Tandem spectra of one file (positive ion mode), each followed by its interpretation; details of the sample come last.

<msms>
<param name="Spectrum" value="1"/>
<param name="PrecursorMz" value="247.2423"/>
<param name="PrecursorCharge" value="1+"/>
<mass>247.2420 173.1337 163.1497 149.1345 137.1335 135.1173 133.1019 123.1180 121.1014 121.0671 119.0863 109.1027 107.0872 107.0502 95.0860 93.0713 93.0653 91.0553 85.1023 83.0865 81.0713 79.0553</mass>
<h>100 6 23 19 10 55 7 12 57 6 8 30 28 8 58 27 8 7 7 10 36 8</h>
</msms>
The ion is C18H31+. This ion alone may not settle the call. RT 9 s.

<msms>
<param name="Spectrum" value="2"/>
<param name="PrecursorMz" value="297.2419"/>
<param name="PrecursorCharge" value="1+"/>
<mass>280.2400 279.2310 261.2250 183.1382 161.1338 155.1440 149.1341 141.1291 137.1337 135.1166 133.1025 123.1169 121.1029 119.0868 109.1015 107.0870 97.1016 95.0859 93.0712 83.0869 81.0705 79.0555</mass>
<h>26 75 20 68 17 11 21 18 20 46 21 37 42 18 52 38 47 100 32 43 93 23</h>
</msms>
The ion is C18H33O3+. RT 11 s.

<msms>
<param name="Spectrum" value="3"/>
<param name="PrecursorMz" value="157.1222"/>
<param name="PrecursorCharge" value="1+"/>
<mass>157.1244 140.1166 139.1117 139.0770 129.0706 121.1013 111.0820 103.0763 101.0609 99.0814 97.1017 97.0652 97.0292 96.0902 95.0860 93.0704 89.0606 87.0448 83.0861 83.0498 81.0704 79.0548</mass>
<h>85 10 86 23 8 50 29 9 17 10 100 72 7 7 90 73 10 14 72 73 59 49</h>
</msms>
Not annotated. RT 11 s.

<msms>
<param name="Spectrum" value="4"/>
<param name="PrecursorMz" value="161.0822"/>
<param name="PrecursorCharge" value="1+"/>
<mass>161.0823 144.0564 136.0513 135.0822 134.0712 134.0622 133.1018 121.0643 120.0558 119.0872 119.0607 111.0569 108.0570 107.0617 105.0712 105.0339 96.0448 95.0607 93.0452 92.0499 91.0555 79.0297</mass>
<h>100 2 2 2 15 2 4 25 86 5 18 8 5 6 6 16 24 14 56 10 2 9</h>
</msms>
The ion is C8H9N4+. RT 17 s.

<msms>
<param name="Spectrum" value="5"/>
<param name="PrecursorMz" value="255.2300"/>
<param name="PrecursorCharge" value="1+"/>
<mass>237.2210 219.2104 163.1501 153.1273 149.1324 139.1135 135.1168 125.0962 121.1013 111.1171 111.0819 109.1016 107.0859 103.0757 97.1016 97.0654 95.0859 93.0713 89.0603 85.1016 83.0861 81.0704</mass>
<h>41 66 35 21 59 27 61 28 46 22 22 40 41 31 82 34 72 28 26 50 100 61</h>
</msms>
Main product ions: 219.2104 C16H27+, 135.1168 C10H15+, 97.1016 C7H13+, 95.0859 C7H11+, 83.0861 C6H11+, 81.0704 C6H9+. The ion is C16H31O2+. RT 19 s.

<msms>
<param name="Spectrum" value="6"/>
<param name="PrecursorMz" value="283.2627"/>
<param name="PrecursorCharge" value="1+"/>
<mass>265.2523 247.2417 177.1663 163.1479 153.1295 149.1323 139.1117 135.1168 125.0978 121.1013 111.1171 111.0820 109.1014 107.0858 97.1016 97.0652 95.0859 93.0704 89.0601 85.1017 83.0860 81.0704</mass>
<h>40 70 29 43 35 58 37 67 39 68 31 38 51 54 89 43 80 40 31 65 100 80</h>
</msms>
The ion is C18H35O2+. RT 24 s.

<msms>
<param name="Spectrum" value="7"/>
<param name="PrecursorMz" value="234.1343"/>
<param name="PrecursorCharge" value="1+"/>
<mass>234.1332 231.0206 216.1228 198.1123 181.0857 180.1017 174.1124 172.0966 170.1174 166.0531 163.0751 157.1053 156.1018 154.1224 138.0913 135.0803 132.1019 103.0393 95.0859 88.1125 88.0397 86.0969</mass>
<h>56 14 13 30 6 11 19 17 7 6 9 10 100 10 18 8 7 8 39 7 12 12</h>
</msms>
C10H20NO5+; most likely C10H19NO5 as [M+H]+. No structure assigned. RT 30 s.

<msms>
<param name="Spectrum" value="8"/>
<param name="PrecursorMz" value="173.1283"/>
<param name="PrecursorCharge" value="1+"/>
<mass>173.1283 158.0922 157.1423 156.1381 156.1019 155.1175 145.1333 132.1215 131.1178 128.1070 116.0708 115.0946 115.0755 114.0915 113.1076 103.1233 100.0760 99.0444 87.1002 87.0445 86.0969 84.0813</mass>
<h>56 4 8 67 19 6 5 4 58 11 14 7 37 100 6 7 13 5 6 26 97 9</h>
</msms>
C8H17N2O2+; most likely C8H16N2O2 as [M+H]+. No structure assigned. RT 31 s.
Structure candidates for C8H16N2O2 [M+H]+, most likely first: N-(4-acetamidobutyl)acetamide, CC(=O)NCCCCNC(C)=O 0.30; N-(5-formamidopentyl)acetamide, CC(=O)NCCCCCNC=O (in silico) 0.03; something else 0.67

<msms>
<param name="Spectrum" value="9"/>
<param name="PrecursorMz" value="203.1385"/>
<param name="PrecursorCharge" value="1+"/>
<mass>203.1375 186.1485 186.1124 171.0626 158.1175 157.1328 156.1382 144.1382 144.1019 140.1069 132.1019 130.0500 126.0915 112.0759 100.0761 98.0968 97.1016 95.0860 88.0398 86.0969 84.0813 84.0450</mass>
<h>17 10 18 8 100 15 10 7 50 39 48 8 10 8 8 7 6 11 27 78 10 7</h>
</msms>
C9H19N2O3+; most likely C9H18N2O3 as [M+H]+. No structure assigned. RT 31 s.

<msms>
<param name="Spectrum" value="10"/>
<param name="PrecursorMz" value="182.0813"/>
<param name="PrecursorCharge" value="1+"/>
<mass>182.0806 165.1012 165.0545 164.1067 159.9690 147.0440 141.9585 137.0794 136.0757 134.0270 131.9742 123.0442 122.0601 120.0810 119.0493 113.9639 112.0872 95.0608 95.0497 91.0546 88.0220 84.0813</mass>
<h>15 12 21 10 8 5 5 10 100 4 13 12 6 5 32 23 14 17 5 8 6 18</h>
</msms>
C9H12NO3+; most likely C9H11NO3 as [M+H]+. No structure assigned. RT 31 s.
Structure candidates for C9H11NO3 [M+H]+, most likely first: Tyrosine, NC(Cc1ccc(O)cc1)C(=O)O 0.35; o-Tyrosine, NC(Cc1ccccc1O)C(=O)O 0.11; 3-Hydroxyphenylalanine, NC(Cc1cccc(O)c1)C(=O)O 0.07; something else 0.47

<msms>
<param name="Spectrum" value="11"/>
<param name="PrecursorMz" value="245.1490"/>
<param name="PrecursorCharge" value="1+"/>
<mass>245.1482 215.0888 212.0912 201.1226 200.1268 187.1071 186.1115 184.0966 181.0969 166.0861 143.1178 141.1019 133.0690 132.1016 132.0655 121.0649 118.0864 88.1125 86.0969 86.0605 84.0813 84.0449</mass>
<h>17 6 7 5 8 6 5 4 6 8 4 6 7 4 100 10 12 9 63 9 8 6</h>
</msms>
C11H21N2O4+; most likely C11H20N2O4 as [M+H]+. No structure assigned. Class: Carboxylic acids and derivatives. RT 32 s.
Structure candidates for C11H20N2O4 [M+H]+, most likely first: isoleucyl-hydroxyproline, CCC(C)C(N)C(=O)N1CC(O)CC1C(=O)O 0.15; CC(C)CC(N)C(=O)N1CC(O)CC1C(=O)O 0.14; something else 0.71

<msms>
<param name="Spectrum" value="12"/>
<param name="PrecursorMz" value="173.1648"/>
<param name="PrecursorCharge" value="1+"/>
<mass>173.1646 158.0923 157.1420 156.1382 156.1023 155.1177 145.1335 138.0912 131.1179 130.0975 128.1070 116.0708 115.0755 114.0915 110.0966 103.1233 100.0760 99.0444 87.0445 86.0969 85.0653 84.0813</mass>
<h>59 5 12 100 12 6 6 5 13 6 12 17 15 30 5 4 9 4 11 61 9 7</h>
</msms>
Peaks explained: 156.1382 C9H18NO+, 131.1179 C6H15N2O+, 128.1070 C7H14NO+, 114.0915 C6H12NO+, 86.0969 C5H12N+, 85.0653 C5H9O+. C9H21N2O+; most likely C9H20N2O as [M+H]+. No structure assigned. RT 33 s.

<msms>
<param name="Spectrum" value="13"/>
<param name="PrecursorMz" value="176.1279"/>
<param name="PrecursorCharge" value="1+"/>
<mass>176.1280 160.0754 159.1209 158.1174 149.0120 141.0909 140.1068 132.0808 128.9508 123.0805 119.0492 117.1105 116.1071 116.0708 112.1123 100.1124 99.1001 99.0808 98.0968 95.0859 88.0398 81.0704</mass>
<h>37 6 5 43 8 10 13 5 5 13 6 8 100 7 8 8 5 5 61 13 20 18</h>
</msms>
Fragment formulas: 158.1174 C8H16NO2+, 116.1071 C6H14NO+, 98.0968 C6H12N+. C8H18NO3+; most likely C8H17NO3 as [M+H]+. No structure assigned. Class: Carboxylic acids and derivatives. RT 36 s.
Structure candidates for C8H17NO3 [M+H]+, most likely first: CCCCC(O)C(N)CC(=O)O (in silico) 0.05; Statine, CC(C)CC(N)C(O)CC(=O)O 0.05; something else 0.90

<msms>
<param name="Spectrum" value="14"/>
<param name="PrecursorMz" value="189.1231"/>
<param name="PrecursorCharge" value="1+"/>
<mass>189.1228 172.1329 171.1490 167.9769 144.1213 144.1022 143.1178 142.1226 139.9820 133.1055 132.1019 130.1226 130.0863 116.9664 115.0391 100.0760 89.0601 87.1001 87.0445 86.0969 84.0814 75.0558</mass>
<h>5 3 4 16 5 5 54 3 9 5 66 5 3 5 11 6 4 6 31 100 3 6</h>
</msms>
Main product ions: 143.1178 C7H15N2O+, 132.1019 C6H14NO2+, 115.0391 C5H7O3+, 100.0760 C5H10NO+, 87.0445 C4H7O2+, 86.0969 C5H12N+. C8H17N2O3+; most likely C8H16N2O3 as [M+H]+. No structure assigned. Class: Carboxylic acids and derivatives. RT 36 s.
Structure candidates for C8H16N2O3 [M+H]+, most likely first: Gly-Ile, CCC(C)C(NC(=O)CN)C(=O)O 0.17; Gly-Leu, CC(C)CC(NC(=O)CN)C(=O)O 0.09; something else 0.74

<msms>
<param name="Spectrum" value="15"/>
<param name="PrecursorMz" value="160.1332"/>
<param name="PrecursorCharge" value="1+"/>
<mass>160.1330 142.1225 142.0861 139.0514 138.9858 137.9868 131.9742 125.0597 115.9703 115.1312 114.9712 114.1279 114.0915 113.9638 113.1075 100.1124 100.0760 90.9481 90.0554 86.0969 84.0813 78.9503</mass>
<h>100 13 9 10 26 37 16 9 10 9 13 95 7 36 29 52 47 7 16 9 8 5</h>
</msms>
The ion is C8H18NO2+. RT 37 s.

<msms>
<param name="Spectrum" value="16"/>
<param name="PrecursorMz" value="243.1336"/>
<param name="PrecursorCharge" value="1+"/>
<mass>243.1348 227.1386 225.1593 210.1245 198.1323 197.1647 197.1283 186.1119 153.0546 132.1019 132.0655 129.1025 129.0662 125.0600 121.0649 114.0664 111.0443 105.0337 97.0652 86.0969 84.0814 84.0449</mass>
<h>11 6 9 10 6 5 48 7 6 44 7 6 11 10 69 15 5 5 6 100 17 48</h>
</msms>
Fragment formulas: 197.1283 C10H17N2O2+, 132.1019 C6H14NO2+, 121.0649 C8H9O+, 86.0969 C5H12N+, 84.0814 C5H10N+, 84.0449 C4H6NO+. C11H19N2O4+; most likely C11H18N2O4 as [M+H]+. No structure assigned. RT 38 s.

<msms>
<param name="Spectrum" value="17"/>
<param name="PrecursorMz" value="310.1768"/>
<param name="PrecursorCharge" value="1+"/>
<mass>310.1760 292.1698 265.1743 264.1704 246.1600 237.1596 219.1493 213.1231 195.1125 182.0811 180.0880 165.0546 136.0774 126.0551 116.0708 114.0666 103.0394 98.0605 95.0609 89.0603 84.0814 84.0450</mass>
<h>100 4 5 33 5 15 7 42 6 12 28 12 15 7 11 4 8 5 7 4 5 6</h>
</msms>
C15H24N3O4+; most likely C15H23N3O4 as [M+H]+. No structure assigned. RT 39 s.
Structure candidates for C15H23N3O4 [M+H]+, most likely first: Pro-Pro-Pro, O=C(O)C1CCCN1C(=O)C1CCCN1C(=O)C1CCCN1 0.39; H-Lys-Tyr-OH, NCCCCC(N)C(=O)NC(Cc1ccc(O)cc1)C(=O)O 0.05; something else 0.56

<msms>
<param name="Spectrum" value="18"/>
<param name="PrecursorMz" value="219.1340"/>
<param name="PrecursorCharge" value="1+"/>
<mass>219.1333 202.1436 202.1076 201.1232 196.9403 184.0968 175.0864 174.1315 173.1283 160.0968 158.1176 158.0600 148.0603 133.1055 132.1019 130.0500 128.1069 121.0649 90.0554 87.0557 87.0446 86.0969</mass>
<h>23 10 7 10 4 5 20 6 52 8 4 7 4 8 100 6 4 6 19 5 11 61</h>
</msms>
Formula C9H18N2O4, ion [M+H]+. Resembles Serylleucine (O=C(O)C(CC(C)C)NC(=O)C(N)CO) but not peak for peak; possibly an isomer. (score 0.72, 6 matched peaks). RT 40 s.

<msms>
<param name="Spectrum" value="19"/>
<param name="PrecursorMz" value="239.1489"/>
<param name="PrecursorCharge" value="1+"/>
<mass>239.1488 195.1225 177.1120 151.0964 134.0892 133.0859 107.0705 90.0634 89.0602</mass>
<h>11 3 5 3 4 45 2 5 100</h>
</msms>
The ion is C10H23O6+. RT 40 s.

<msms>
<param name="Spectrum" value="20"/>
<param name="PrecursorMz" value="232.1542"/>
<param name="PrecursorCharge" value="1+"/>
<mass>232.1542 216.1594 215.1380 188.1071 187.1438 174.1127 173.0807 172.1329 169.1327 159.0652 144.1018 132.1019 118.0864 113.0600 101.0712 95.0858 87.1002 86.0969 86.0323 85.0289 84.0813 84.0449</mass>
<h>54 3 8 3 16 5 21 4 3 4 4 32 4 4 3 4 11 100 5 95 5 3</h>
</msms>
Fragment formulas: 174.1127 C8H16NO3+, 173.0807 C8H13O4+, 132.1019 C6H14NO2+, 86.0969 C5H12N+, 85.0289 C4H5O2+, 84.0813 C5H10N+. [M+H]+ of CAR 4:0, C11H21NO4 (rule-based lipid annotation). RT 45 s.

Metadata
Sample origin: Homo sapiens
MS platform: Q Exactive
Preparation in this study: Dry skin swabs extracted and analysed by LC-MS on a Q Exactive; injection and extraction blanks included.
Time: 18 days since placement
Material: skin swab, left hip (dry swab)
Clinical group: post rupture
Project: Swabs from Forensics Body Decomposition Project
